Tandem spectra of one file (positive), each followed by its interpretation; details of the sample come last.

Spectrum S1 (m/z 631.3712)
tall [> 50 %]: 287.234 [C20H31O+],305.248 [C20H33O2+],323.260 [C20H35O3+]. medium [10–50 %]: 71.047,81.071 [C6H9+],85.027 [C4H5O2+],119.088,121.100 [C9H13+],131.087 [C10H11+],133.105,135.119,147.117 [C11H15+],149.132 [C11H17+],173.133 [C13H17+],269.232,287.137 [C10H23O9+],288.240,306.248,309.117 [C12H21O9+],324.259,328.180,352.227. short [≤ 10 %]: 83.059,86.091,97.027 [C5H5O2+],111.045 [C6H7O2+],147.059,159.045 [C10H7O2+],189.153,201.164 [C15H21+],283.210,321.253,326.143,434.299,483.141,521.253.
Result: Composition C32H55O12+; not identified further. Retention 2.3 min.

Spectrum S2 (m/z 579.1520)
tall [> 50 %]: 147.044 [C9H7O2+],313.072 [C17H13O6+]. medium [10–50 %]: 119.049 [C8H7O+],283.059 [C16H11O5+],284.068,314.076,579.151 [C30H27O12+ (precursor)]. short [≤ 10 %]: 148.048,285.068,295.063,337.078 [C12H17O11+],349.054 [C16H13O9+],415.102 [C21H19O9+ (C9H8O3 lost)],433.111.
Result: C30H27O12+; most likely C30H26O12 as [M+H]+. No structure assigned. Class: Flavonoids. Retention 2.6 min.
Candidates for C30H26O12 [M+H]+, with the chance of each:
Vitexin 2''-O-p-coumarate, O=C(C=Cc1ccc(O)cc1)OC1C(c2c(O)cc(O)c3c(=O)cc(-c4ccc(O)cc4)oc23)OC(CO)C(O)C1O, p=0.32
O=C(C=Cc1ccc(O)cc1)OCC1OC(c2c(O)cc(O)c3c(=O)cc(-c4ccc(O)cc4)oc23)C(O)C(O)C1O (in silico), p=0.14
none of these, p=0.54

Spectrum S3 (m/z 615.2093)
tall [> 50 %]: 329.065 [C17H13O7+]. medium [10–50 %]: 93.070 [C7H9+],121.101 [C9H13+],299.056 [C16H11O6+],300.064,311.056 [C17H11O6+],330.069,579.188 [C31H31O11+ (2 H2O lost)],597.196 [C31H33O12+ (H2O lost)],598.201. short [≤ 10 %]: 137.024 [C7H5O3+],287.052,313.073 [C17H13O6+],341.068,353.068,395.081 [C14H19O13+],413.088 [C21H17O9+],431.097 [C21H19O10+ (C10H16O3 lost)].
Result: C31H35O13+; most likely C31H34O13 as [M+H]+. No structure assigned. Retention 2.7 min.
Candidates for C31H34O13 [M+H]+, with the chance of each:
C=CC(C)(O)CCC=C(C)C(=O)OCC1OC(c2c(O)cc(O)c3c(=O)cc(-c4ccc(O)c(O)c4)oc23)C(O)C(O)C1O (in silico), p=0.14
none of these, p=0.86

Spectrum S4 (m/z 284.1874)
tall [> 50 %]: 147.117 [C11H15+ (C4H11NO4 lost)]. medium [10–50 %]: 91.053 [C7H7+ (C8H19NO4 lost)],105.070 [C8H9+ (C7H17NO4 lost)],117.071 [C9H9+ (C6H17NO4 lost)],119.086 [C9H11+ (C6H15NO4 lost)],131.091,133.100 [C10H13+ (C5H13NO4 lost)],145.101 [C11H13+ (C4H13NO4 lost)],203.145 [C14H19O+ (CH7NO3 lost)],221.155 [C14H21O2+ (CH5NO2 lost)],231.137 [C15H19O2+ (2 H2O + NH3 lost)],249.148 [C15H21O3+ (H2O + NH3 lost)],267.158 [C15H23O4+ (NH3 lost)]. short [≤ 10 %]: 84.958,93.068,95.088,96.913,104.014,134.108,143.069 [C7H11O3+ (C8H15NO lost)],148.126,151.069,155.058,165.099,168.004,175.114 [C12H15O+ (C3H11NO3 lost)],175.141,185.135,193.121 [C12H17O2+ (C3H9NO2 lost)],205.162.
Result: C15H26NO4+; most likely C15H22O4 as [M+NH4]+. No structure assigned. Retention 3.0 min.
Candidates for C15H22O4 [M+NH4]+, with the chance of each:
CC1OC(=O)CCC2(C)CCC3C(C)C(=O)OC3C12, p=0.09
CC1=C2C3OC(=O)C(C)C3(O)CCC2(C)CCC1O, p=0.03
none of these, p=0.88

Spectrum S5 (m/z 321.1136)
tall [> 50 %]: 258.068. medium [10–50 %]: 189.073,207.081 [C15H11O+ (C5H6O3 lost)],218.075,246.066,259.072,263.070 [C17H11O3+ (C3H6O lost)],274.062,278.092,289.084 [C19H13O3+ (CH4O lost)]. short [≤ 10 %]: 105.030,178.079,179.085 [C14H11+ (C6H6O4 lost)],191.083,219.074,229.067 [C17H9O+ (C3H8O3 lost)],245.063,247.069,273.058,275.071 [C18H11O3+ (C2H6O lost)],290.092,291.068 [C18H11O4+ (C2H6 lost)],293.117 [C19H17O3+ (CO lost)],294.122,306.092.
Result: C20H17O4+; most likely C20H16O4 as [M+H]+. No structure assigned. Retention 3.6 min.
Candidates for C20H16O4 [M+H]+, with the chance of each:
Betulinan A, COC1=C(c2ccccc2)C(=O)C(OC)=C(c2ccccc2)C1=O, p=0.12
COC12OC1(OC)C1OC1c1c2c2ccccc2c2ccccc12, p=0.04
none of these, p=0.84

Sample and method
Instrument: Maxis II HD Bruker q-TOF
Study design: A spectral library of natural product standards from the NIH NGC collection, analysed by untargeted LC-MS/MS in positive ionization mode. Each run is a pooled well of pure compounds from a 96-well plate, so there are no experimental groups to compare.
Run type: standard
Material: (5R)-2-amino-5-(1H-indol-3-ylmethyl)-1,3-oxazol-4-one
Data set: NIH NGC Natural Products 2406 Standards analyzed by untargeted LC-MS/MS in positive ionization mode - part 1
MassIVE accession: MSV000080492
